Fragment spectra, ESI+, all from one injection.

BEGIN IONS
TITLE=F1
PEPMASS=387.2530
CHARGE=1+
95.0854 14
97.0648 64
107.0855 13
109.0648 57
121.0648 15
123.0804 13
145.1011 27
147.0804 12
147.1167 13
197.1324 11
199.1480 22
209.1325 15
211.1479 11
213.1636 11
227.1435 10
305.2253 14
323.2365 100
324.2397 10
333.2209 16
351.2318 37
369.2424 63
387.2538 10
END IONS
Likely formula C24H34O4 ([M+H]+, ion C24H35O4+). RT = 5.0 min.
Possible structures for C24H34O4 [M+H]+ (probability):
- 3,12-Dioxochol-4-en-24-oic Acid, CC(CCC(=O)O)C1CCC2C3CCC4=CC(=O)CCC4(C)C3CC(=O)C12C: 0.39
- something else: 0.61
Peak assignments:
- 95.0854 = C7H11+
- 97.0648 = C6H9O+
- 107.0855 = C8H11+
- 109.0648 = C7H9O+
- 121.0648 = C8H9O+
- 123.0804 = C8H11O+
- 145.1011 = C11H13+
- 147.0804 = C10H11O+
- 147.1167 = C11H15+
- 197.1324 = C15H17+
- 199.1480 = C15H19+
- 209.1325 = C16H17+
- 211.1479 = C16H19+
- 213.1636 = C16H21+
- 227.1435 = C16H19O+
- 305.2253 = C23H29+ loss of CH6O4
- 323.2365 = C23H31O+ loss of CH2O2 + H2O
- 333.2209 = C24H29O+ loss of 3 H2O
- 351.2318 = C24H31O2+ loss of 2 H2O
- 369.2424 = C24H33O3+ loss of H2O
- 387.2538 = C24H35O4+ (precursor)

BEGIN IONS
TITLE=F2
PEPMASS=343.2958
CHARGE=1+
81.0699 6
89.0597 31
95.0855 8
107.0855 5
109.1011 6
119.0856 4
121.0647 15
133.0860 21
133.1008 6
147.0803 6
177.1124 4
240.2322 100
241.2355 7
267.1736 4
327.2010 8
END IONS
Composition C19H39N2O3+; not identified further. RT = 5.0 min.
Peak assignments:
- 81.0699 = C6H9+
- 95.0855 = C7H11+
- 107.0855 = C8H11+
- 109.1011 = C8H13+
- 119.0856 = C9H11+
- 121.0647 = C8H9O+
- 147.0803 = C10H11O+
- 240.2322 = C15H30NO+

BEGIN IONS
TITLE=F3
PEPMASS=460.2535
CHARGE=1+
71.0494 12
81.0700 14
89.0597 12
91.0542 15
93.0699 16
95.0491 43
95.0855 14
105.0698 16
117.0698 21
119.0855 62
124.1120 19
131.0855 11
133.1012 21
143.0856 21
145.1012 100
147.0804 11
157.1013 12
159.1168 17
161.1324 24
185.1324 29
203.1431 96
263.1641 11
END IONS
Composition C22H38NO9+; not identified further. RT = 5.0 min.
Peak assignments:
- 71.0494 = C4H7O+
- 81.0700 = C6H9+
- 89.0597 = C4H9O2+
- 91.0542 = C7H7+
- 93.0699 = C7H9+
- 95.0491 = C6H7O+
- 95.0855 = C7H11+
- 105.0698 = C8H9+
- 117.0698 = C9H9+
- 119.0855 = C9H11+
- 131.0855 = C10H11+
- 143.0856 = C11H11+
- 145.1012 = C11H13+
- 147.0804 = C10H11O+
- 157.1013 = C12H13+
- 159.1168 = C12H15+
- 161.1324 = C12H17+
- 185.1324 = C14H17+
- 203.1431 = C14H19O+
- 263.1641 = C16H23O3+

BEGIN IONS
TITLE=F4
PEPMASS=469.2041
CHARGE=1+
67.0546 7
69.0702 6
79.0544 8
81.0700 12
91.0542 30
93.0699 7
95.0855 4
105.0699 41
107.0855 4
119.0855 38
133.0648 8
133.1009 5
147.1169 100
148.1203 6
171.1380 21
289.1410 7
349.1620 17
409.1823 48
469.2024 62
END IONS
Likely formula C21H34O10 ([M+Na]+, ion C21H34NaO10+). RT = 5.1 min.
Peak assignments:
- 67.0546 = C5H7+
- 69.0702 = C5H9+
- 79.0544 = C6H7+
- 81.0700 = C6H9+
- 91.0542 = C7H7+
- 93.0699 = C7H9+
- 95.0855 = C7H11+
- 105.0699 = C8H9+
- 107.0855 = C8H11+
- 119.0855 = C9H11+
- 133.0648 = C9H9O+
- 147.1169 = C11H15+
- 171.1380 = C10H19O2+
- 289.1410 = C15H22NaO4+
- 349.1620 = C17H26NaO6+
- 409.1823 = C19H30NaO8+ loss of C2H4O2
- 469.2024 = C21H34NaO10+ (precursor)

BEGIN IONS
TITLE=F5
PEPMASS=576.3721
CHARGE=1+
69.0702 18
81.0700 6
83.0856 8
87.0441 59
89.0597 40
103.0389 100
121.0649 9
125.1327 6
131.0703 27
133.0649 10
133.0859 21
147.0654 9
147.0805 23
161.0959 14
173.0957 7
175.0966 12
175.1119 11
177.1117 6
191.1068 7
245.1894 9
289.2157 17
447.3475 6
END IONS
Likely formula C29H50O10 ([M+NH4]+, ion C29H54NO10+). RT = 5.2 min.
Peak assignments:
- 69.0702 = C5H9+
- 81.0700 = C6H9+
- 83.0856 = C6H11+
- 87.0441 = C4H7O2+
- 89.0597 = C4H9O2+
- 103.0389 = C4H7O3+
- 121.0649 = C8H9O+
- 125.1327 = C9H17+
- 131.0703 = C6H11O3+
- 133.0649 = C9H9O+
- 147.0654 = C6H11O4+
- 147.0805 = C10H11O+
- 161.0959 = C11H13O+
- 173.0957 = C12H13O+
- 175.0966 = C8H15O4+
- 175.1119 = C12H15O+
- 177.1117 = C8H17O4+
- 191.1068 = C12H15O2+
- 245.1894 = C17H25O+
- 289.2157 = C19H29O2+
- 447.3475 = C28H47O4+

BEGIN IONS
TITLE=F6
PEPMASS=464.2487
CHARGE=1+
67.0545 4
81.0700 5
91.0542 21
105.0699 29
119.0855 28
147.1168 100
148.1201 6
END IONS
Likely formula C21H34O10 ([M+NH4]+, ion C21H38NO10+). RT = 5.1 min.
Peak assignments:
- 67.0545 = C5H7+
- 81.0700 = C6H9+
- 91.0542 = C7H7+
- 105.0699 = C8H9+
- 119.0855 = C9H11+
- 147.1168 = C11H15+

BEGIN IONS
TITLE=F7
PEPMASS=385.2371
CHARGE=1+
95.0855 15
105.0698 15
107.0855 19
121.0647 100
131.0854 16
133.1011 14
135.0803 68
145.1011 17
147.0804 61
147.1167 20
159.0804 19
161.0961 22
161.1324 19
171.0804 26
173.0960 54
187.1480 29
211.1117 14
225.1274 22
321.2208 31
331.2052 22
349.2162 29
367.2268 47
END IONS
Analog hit: prednisolone | CC12C=CC(=O)C=C1CCC1C2C(O)CC2(C)C1CCC2(O)C(=O)CO | [M+H-H2O]+ | delta +42.0470 | +C3H6. Ion formula C24H33O4+. The link is tentative. RT = 4.9 min.
Peak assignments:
- 95.0855 = C7H11+
- 105.0698 = C8H9+
- 107.0855 = C8H11+
- 121.0647 = C8H9O+
- 131.0854 = C10H11+
- 135.0803 = C9H11O+
- 145.1011 = C11H13+
- 147.0804 = C10H11O+
- 147.1167 = C11H15+
- 159.0804 = C11H11O+
- 161.0961 = C11H13O+
- 161.1324 = C12H17+
- 171.0804 = C12H11O+
- 173.0960 = C12H13O+
- 187.1480 = C14H19+
- 211.1117 = C15H15O+
- 225.1274 = C16H17O+
- 321.2208 = C23H29O+ loss of CH2O2 + H2O
- 331.2052 = C24H27O+ loss of 3 H2O
- 349.2162 = C24H29O2+ loss of 2 H2O
- 367.2268 = C24H31O3+ loss of H2O

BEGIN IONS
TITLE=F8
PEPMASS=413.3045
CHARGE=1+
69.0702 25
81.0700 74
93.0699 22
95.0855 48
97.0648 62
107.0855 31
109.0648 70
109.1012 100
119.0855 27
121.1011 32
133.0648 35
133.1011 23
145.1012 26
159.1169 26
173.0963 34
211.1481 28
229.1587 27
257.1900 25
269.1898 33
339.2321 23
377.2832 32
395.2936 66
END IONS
Composition C27H41O3+; not identified further. RT = 5.2 min.
Peak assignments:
- 69.0702 = C5H9+
- 81.0700 = C6H9+
- 93.0699 = C7H9+
- 95.0855 = C7H11+
- 97.0648 = C6H9O+
- 107.0855 = C8H11+
- 109.0648 = C7H9O+
- 109.1012 = C8H13+
- 119.0855 = C9H11+
- 133.0648 = C9H9O+
- 145.1012 = C11H13+
- 159.1169 = C12H15+
- 173.0963 = C12H13O+
- 211.1481 = C16H19+
- 229.1587 = C16H21O+
- 257.1900 = C18H25O+
- 269.1898 = C19H25O+
- 339.2321 = C23H31O2+ loss of C4H10O
- 377.2832 = C27H37O+ loss of 2 H2O
- 395.2936 = C27H39O2+ loss of H2O

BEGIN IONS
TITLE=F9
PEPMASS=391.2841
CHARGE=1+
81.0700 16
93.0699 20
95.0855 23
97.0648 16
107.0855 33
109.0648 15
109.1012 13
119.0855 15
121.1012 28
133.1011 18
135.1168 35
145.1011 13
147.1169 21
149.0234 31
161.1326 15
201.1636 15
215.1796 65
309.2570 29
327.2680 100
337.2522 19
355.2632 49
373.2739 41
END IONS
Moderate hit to 12-Ketolithocholic acid, CC(CCC(=O)O)C1CCC2C3CCC4CC(O)CCC4(C)C3CC(=O)C12C; C24H38O4 as [M+H]+. The formula is firmer than the structure. RT = 5.2 min.
Peak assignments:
- 95.0855 = C7H11+
- 107.0855 = C8H11+
- 109.1012 = C8H13+
- 119.0855 = C9H11+
- 135.1168 = C10H15+
- 145.1011 = C11H13+
- 147.1169 = C11H15+
- 161.1326 = C12H17+
- 201.1636 = C15H21+
- 215.1796 = C16H23+
- 309.2570 = C23H33+ loss of CH6O4
- 327.2680 = C23H35O+ loss of CH2O2 + H2O
- 337.2522 = C24H33O+ loss of 3 H2O
- 355.2632 = C24H35O2+ loss of 2 H2O
- 373.2739 = C24H37O3+ loss of H2O

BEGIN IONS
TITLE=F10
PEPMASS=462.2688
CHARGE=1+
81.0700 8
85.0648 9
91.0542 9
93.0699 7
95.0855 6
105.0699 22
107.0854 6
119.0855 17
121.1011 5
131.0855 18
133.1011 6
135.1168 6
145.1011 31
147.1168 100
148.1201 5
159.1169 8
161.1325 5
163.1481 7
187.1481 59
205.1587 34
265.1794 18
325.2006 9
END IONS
Likely formula C22H36O9 ([M+NH4]+, ion C22H40NO9+). RT = 5.2 min.
Peak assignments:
- 81.0700 = C6H9+
- 85.0648 = C5H9O+
- 91.0542 = C7H7+
- 93.0699 = C7H9+
- 95.0855 = C7H11+
- 105.0699 = C8H9+
- 107.0854 = C8H11+
- 119.0855 = C9H11+
- 131.0855 = C10H11+
- 135.1168 = C10H15+
- 145.1011 = C11H13+
- 147.1168 = C11H15+
- 159.1169 = C12H15+
- 161.1325 = C12H17+
- 163.1481 = C12H19+
- 187.1481 = C14H19+
- 205.1587 = C14H21O+
- 265.1794 = C16H25O3+
- 325.2006 = C18H29O5+

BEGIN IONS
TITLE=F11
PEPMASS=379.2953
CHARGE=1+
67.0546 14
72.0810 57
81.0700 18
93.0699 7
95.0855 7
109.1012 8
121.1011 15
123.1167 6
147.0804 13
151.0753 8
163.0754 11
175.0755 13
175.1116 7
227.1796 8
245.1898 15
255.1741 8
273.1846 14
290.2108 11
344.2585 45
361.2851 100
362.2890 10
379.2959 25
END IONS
Likely formula C22H38N2O3 ([M+H]+, ion C22H39N2O3+). RT = 5.0 min.
Peak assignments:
- 67.0546 = C5H7+
- 72.0810 = C4H10N+
- 81.0700 = C6H9+
- 93.0699 = C7H9+
- 95.0855 = C7H11+
- 109.1012 = C8H13+
- 123.1167 = C9H15+
- 147.0804 = C10H11O+
- 151.0753 = C9H11O2+
- 163.0754 = C10H11O2+
- 175.0755 = C11H11O2+
- 175.1116 = C12H15O+
- 245.1898 = C17H25O+
- 290.2108 = C18H28NO2+ loss of C4H11NO
- 344.2585 = C22H34NO2+ loss of H2O + NH3
- 361.2851 = C22H37N2O2+ loss of H2O
- 379.2959 = C22H39N2O3+ (precursor)

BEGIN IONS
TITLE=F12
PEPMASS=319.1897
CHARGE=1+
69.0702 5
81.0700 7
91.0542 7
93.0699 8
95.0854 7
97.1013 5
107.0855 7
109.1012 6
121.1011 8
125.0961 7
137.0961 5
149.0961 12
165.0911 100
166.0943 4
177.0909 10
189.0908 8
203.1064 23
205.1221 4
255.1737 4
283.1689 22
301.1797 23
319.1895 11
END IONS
Composition C19H27O4+; not identified further. RT = 4.9 min.
Peak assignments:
- 69.0702 = C5H9+
- 81.0700 = C6H9+
- 91.0542 = C7H7+
- 93.0699 = C7H9+
- 95.0854 = C7H11+
- 97.1013 = C7H13+
- 107.0855 = C8H11+
- 109.1012 = C8H13+
- 125.0961 = C8H13O+
- 137.0961 = C9H13O+
- 149.0961 = C10H13O+
- 165.0911 = C10H13O2+
- 177.0909 = C11H13O2+
- 189.0908 = C12H13O2+
- 203.1064 = C13H15O2+
- 205.1221 = C13H17O2+
- 255.1737 = C18H23O+ loss of CH2O2 + H2O
- 283.1689 = C19H23O2+ loss of 2 H2O
- 301.1797 = C19H25O3+ loss of H2O
- 319.1895 = C19H27O4+ (precursor)

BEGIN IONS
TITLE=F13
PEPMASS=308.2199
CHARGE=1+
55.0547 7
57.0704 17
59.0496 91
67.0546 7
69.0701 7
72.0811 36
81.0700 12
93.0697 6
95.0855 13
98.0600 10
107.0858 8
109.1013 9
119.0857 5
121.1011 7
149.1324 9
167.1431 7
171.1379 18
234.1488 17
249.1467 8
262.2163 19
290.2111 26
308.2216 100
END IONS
Composition C18H30NO3+; not identified further. RT = 5.0 min.
Peak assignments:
- 55.0547 = C4H7+
- 57.0704 = C4H9+
- 59.0496 = C3H7O+
- 67.0546 = C5H7+
- 69.0701 = C5H9+
- 72.0811 = C4H10N+
- 81.0700 = C6H9+
- 93.0697 = C7H9+
- 95.0855 = C7H11+
- 98.0600 = C5H8NO+
- 107.0858 = C8H11+
- 109.1013 = C8H13+
- 119.0857 = C9H11+
- 149.1324 = C11H17+
- 167.1431 = C11H19O+
- 171.1379 = C10H19O2+
- 234.1488 = C14H20NO2+ loss of C4H10O
- 262.2163 = C17H28NO+ loss of CH2O2
- 290.2111 = C18H28NO2+ loss of H2O
- 308.2216 = C18H30NO3+ (precursor)

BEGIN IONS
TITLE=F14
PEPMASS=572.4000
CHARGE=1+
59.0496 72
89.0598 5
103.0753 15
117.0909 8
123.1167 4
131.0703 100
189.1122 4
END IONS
Likely formula C27H54O11 ([M+NH4]+, ion C27H58NO11+). RT = 4.9 min.
Possible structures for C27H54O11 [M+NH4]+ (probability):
- CC(O)COC(C)COC(C)COC(C)COC(C)COC(C)COC(C)COC(C)COC(C)C(=O)O (in silico): 0.10
- CC(O)COC(C)COC(C)COC(C)C(=O)OC(C)COC(C)COC(C)COC(C)COC(C)CO: 0.08
- CC(O)COC(C)COC(C)COC(C)COC(C)COC(C)COC(C)COC(C)COCCC(=O)O: 0.07
- something else: 0.75
Peak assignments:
- 59.0496 = C3H7O+
- 89.0598 = C4H9O2+
- 103.0753 = C5H11O2+
- 117.0909 = C6H13O2+
- 123.1167 = C9H15+
- 131.0703 = C6H11O3+
- 189.1122 = C9H17O4+

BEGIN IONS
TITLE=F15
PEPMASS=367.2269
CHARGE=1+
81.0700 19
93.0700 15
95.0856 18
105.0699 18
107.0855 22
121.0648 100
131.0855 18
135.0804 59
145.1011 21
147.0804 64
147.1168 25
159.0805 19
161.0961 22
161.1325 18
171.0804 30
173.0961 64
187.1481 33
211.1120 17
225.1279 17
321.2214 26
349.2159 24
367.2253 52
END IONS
Composition C24H31O3+; not identified further. RT = 4.9 min.
Peak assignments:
- 81.0700 = C6H9+
- 93.0700 = C7H9+
- 95.0856 = C7H11+
- 105.0699 = C8H9+
- 107.0855 = C8H11+
- 121.0648 = C8H9O+
- 131.0855 = C10H11+
- 135.0804 = C9H11O+
- 145.1011 = C11H13+
- 147.0804 = C10H11O+
- 147.1168 = C11H15+
- 159.0805 = C11H11O+
- 161.0961 = C11H13O+
- 161.1325 = C12H17+
- 171.0804 = C12H11O+
- 173.0961 = C12H13O+
- 187.1481 = C14H19+
- 211.1120 = C15H15O+
- 225.1279 = C16H17O+
- 321.2214 = C23H29O+ loss of CH2O2
- 349.2159 = C24H29O2+ loss of H2O
- 367.2253 = C24H31O3+ (precursor)

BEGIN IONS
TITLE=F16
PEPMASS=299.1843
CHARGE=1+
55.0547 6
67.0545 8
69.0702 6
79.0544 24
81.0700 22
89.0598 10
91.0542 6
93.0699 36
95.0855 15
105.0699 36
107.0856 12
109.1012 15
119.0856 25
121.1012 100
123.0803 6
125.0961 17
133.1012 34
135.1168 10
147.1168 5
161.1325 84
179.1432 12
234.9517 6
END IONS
Likely formula C16H26O5 ([M+H]+, ion C16H27O5+). RT = 4.9 min.
Peak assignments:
- 55.0547 = C4H7+
- 67.0545 = C5H7+
- 69.0702 = C5H9+
- 79.0544 = C6H7+
- 81.0700 = C6H9+
- 89.0598 = C4H9O2+
- 91.0542 = C7H7+
- 93.0699 = C7H9+
- 95.0855 = C7H11+
- 105.0699 = C8H9+
- 107.0856 = C8H11+
- 109.1012 = C8H13+
- 119.0856 = C9H11+
- 123.0803 = C8H11O+
- 125.0961 = C8H13O+
- 135.1168 = C10H15+
- 147.1168 = C11H15+
- 161.1325 = C12H17+
- 179.1432 = C12H19O+

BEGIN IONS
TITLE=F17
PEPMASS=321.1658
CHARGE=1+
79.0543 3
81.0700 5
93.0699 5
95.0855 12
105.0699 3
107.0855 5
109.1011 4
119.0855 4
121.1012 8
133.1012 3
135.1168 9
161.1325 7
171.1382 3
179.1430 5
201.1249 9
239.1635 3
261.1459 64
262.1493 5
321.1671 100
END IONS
Likely formula C16H26O5 ([M+Na]+, ion C16H26NaO5+). RT = 5.0 min.
Peak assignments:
- 79.0543 = C6H7+
- 81.0700 = C6H9+
- 93.0699 = C7H9+
- 95.0855 = C7H11+
- 105.0699 = C8H9+
- 107.0855 = C8H11+
- 109.1011 = C8H13+
- 119.0855 = C9H11+
- 135.1168 = C10H15+
- 161.1325 = C12H17+
- 171.1382 = C10H19O2+
- 179.1430 = C12H19O+
- 201.1249 = C12H18NaO+
- 239.1635 = C14H23O3+ loss of C2H3NaO2
- 261.1459 = C14H22NaO3+ loss of C2H4O2
- 321.1671 = C16H26NaO5+ (precursor)

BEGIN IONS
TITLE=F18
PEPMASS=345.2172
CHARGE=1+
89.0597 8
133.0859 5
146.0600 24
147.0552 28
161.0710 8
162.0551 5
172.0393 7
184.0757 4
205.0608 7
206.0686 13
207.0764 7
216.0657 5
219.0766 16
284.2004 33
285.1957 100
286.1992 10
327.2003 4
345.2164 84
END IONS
Likely formula C20H28N2O3 ([M+H]+, ion C20H29N2O3+). RT = 5.1 min.
Peak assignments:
- 146.0600 = C9H8NO+
- 147.0552 = C8H7N2O+
- 161.0710 = C9H9N2O+
- 162.0551 = C9H8NO2+
- 172.0393 = C10H6NO2+
- 184.0757 = C12H10NO+
- 205.0608 = C10H9N2O3+
- 206.0686 = C10H10N2O3+•
- 207.0764 = C10H11N2O3+
- 216.0657 = C12H10NO3+
- 219.0766 = C11H11N2O3+
- 284.2004 = C19H26NO+ loss of CH3NO2
- 285.1957 = C18H25N2O+ loss of C2H4O2
- 345.2164 = C20H29N2O3+ (precursor)

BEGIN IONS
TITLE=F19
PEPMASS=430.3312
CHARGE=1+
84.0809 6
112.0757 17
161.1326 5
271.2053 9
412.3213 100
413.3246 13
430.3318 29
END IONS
Composition C27H44NO3+; not identified further. RT = 4.9 min.
Peak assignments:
- 84.0809 = C5H10N+
- 112.0757 = C6H10NO+
- 161.1326 = C12H17+
- 271.2053 = C19H27O+
- 412.3213 = C27H42NO2+ loss of H2O
- 430.3318 = C27H44NO3+ (precursor)

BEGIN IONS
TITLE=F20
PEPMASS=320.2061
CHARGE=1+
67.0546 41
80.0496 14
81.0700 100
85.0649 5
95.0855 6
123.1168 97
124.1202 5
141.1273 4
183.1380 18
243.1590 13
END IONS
Likely formula C15H26O6 ([M+NH4]+, ion C15H30NO6+). RT = 5.2 min.
Possible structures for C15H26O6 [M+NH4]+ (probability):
- 2,2-bis(acetyloxymethyl)heptyl acetate, CCCCCC(COC(C)=O)(COC(C)=O)COC(C)=O: 0.32
- (6,7-diacetyloxy-5-ethylheptyl) acetate, CCC(CCCCOC(C)=O)C(COC(C)=O)OC(C)=O: 0.04
- CCCCCCC(OC(C)=O)C(COC(C)=O)OC(C)=O (in silico): 0.04
- something else: 0.60
Peak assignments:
- 67.0546 = C5H7+
- 81.0700 = C6H9+
- 85.0649 = C5H9O+
- 95.0855 = C7H11+
- 123.1168 = C9H15+
- 141.1273 = C9H17O+
- 183.1380 = C11H19O2+
- 243.1590 = C13H23O4+ loss of C2H7NO2

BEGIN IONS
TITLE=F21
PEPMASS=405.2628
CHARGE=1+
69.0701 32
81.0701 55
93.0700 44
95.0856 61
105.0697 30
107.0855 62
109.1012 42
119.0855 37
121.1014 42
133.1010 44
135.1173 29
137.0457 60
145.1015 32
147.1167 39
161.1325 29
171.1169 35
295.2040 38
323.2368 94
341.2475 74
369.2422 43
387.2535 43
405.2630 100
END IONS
Likely formula C24H36O5 ([M+H]+, ion C24H37O5+). RT = 5.0 min.
Peak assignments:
- 69.0701 = C5H9+
- 81.0701 = C6H9+
- 93.0700 = C7H9+
- 95.0856 = C7H11+
- 105.0697 = C8H9+
- 107.0855 = C8H11+
- 109.1012 = C8H13+
- 119.0855 = C9H11+
- 135.1173 = C10H15+
- 145.1015 = C11H13+
- 147.1167 = C11H15+
- 161.1325 = C12H17+
- 171.1169 = C13H15+
- 295.2040 = C21H27O+
- 323.2368 = C23H31O+ loss of CH6O4
- 341.2475 = C23H33O2+ loss of CH2O2 + H2O
- 369.2422 = C24H33O3+ loss of 2 H2O
- 387.2535 = C24H35O4+ loss of H2O
- 405.2630 = C24H37O5+ (precursor)

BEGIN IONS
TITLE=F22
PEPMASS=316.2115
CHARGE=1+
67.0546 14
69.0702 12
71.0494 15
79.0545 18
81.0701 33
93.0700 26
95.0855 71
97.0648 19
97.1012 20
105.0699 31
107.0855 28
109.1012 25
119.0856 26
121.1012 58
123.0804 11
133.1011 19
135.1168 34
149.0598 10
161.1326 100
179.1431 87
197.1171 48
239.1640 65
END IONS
Composition C16H30NO5+; not identified further. RT = 5.1 min.
Peak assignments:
- 67.0546 = C5H7+
- 69.0702 = C5H9+
- 71.0494 = C4H7O+
- 79.0545 = C6H7+
- 81.0701 = C6H9+
- 93.0700 = C7H9+
- 95.0855 = C7H11+
- 97.0648 = C6H9O+
- 97.1012 = C7H13+
- 105.0699 = C8H9+
- 107.0855 = C8H11+
- 109.1012 = C8H13+
- 119.0856 = C9H11+
- 123.0804 = C8H11O+
- 135.1168 = C10H15+
- 149.0598 = C9H9O2+
- 161.1326 = C12H17+
- 179.1431 = C12H19O+
- 197.1171 = C11H17O3+
- 239.1640 = C14H23O3+ loss of C2H7NO2

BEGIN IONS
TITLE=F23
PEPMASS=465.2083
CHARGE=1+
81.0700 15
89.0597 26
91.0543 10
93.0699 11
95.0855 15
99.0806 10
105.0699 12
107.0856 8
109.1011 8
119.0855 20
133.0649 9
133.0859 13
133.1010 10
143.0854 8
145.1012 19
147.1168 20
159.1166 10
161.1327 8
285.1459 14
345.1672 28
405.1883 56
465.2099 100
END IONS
Likely formula C22H34O9 ([M+Na]+, ion C22H34NaO9+). RT = 4.9 min.
Peak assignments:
- 81.0700 = C6H9+
- 89.0597 = C4H9O2+
- 91.0543 = C7H7+
- 93.0699 = C7H9+
- 95.0855 = C7H11+
- 99.0806 = C6H11O+
- 105.0699 = C8H9+
- 107.0856 = C8H11+
- 109.1011 = C8H13+
- 119.0855 = C9H11+
- 133.0649 = C9H9O+
- 143.0854 = C11H11+
- 145.1012 = C11H13+
- 147.1168 = C11H15+
- 159.1166 = C12H15+
- 161.1327 = C12H17+
- 285.1459 = C16H22NaO3+
- 345.1672 = C18H26NaO5+
- 405.1883 = C20H30NaO7+ loss of C2H4O2
- 465.2099 = C22H34NaO9+ (precursor)

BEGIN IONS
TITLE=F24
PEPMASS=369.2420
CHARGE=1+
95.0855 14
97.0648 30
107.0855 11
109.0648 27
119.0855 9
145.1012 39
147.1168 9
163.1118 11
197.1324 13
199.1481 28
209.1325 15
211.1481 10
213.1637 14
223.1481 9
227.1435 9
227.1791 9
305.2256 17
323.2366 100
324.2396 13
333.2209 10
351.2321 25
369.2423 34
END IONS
Composition C24H33O3+; not identified further. Likely class: Steroids and steroid derivatives. RT = 5.1 min.
Peak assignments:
- 95.0855 = C7H11+
- 97.0648 = C6H9O+
- 107.0855 = C8H11+
- 109.0648 = C7H9O+
- 119.0855 = C9H11+
- 145.1012 = C11H13+
- 147.1168 = C11H15+
- 163.1118 = C11H15O+
- 197.1324 = C15H17+
- 199.1481 = C15H19+
- 209.1325 = C16H17+
- 211.1481 = C16H19+
- 213.1637 = C16H21+
- 223.1481 = C17H19+
- 227.1435 = C16H19O+
- 227.1791 = C17H23+
- 305.2256 = C23H29+ loss of CH2O2 + H2O
- 323.2366 = C23H31O+ loss of CH2O2
- 333.2209 = C24H29O+ loss of 2 H2O
- 351.2321 = C24H31O2+ loss of H2O
- 369.2423 = C24H33O3+ (precursor)

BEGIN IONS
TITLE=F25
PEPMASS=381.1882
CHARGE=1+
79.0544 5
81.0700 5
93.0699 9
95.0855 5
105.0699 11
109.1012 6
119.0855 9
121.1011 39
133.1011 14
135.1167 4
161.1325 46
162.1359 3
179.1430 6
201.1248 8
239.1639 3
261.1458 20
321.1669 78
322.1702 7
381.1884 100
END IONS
Likely formula C18H30O7 ([M+Na]+, ion C18H30NaO7+). RT = 4.9 min.
Peak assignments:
- 79.0544 = C6H7+
- 81.0700 = C6H9+
- 93.0699 = C7H9+
- 95.0855 = C7H11+
- 105.0699 = C8H9+
- 109.1012 = C8H13+
- 119.0855 = C9H11+
- 135.1167 = C10H15+
- 161.1325 = C12H17+
- 179.1430 = C12H19O+
- 201.1248 = C12H18NaO+
- 239.1639 = C14H23O3+
- 261.1458 = C14H22NaO3+
- 321.1669 = C16H26NaO5+ loss of C2H4O2
- 381.1884 = C18H30NaO7+ (precursor)

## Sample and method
Organism: Homo sapiens
MS platform: Q Exactive
Study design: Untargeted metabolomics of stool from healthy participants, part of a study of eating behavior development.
Material: stool
Clinical group: healthy
Method: C18 RP-UHPLC, Q Exactive, positive mode
Extract: ethanol-water (9:1)
Project: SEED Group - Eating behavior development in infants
Tags: Metabolomics
